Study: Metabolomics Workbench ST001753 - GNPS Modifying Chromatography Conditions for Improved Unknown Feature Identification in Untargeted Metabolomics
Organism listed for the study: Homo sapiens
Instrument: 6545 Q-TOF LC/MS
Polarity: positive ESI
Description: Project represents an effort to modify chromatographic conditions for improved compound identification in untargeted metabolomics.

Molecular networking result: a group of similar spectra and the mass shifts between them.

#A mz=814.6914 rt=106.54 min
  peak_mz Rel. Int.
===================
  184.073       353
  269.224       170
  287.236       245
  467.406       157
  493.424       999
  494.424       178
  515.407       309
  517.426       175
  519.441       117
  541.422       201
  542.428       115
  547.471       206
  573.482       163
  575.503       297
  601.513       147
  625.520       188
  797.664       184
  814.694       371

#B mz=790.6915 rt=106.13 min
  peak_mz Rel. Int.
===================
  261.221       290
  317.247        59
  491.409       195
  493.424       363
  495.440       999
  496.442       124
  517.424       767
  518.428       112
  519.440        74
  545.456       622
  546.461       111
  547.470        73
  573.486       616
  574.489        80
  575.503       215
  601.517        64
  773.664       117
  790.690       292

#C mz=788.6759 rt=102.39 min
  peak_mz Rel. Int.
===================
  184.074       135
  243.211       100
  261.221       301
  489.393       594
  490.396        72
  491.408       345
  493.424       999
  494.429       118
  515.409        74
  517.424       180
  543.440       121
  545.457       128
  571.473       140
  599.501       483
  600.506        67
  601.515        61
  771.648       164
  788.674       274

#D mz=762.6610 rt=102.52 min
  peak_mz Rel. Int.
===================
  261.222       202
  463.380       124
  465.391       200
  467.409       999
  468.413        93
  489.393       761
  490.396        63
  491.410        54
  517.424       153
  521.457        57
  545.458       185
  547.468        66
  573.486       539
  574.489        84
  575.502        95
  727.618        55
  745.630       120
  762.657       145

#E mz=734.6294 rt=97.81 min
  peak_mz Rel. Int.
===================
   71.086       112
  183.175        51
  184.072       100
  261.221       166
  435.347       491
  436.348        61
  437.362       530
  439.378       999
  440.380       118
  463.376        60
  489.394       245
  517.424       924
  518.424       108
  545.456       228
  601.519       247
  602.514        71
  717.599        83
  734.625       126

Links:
C = E +C4H6 (54.047)
C = D +C2H2 (26.015)
A = C +C2H2 (26.016)
B = D +C2H4 (28.031)

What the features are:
C: triacylglycerol; TG 46:4; C49H86O6; [M+NH4]+. Only the total of carbons and double bonds is known.
E: [M+NH4]+ of TG 42:3, C45H80O6 (rule-based lipid annotation).
D: Lipid: TG 44:3 (C47H84O6, [M+NH4]+). Only the total of carbons and double bonds is known.
A: triacylglycerol; TG 48:5; C51H88O6; [M+NH4]+.
B: [M+NH4]+ of TG 46:3, C49H88O6 (rule-based lipid annotation).
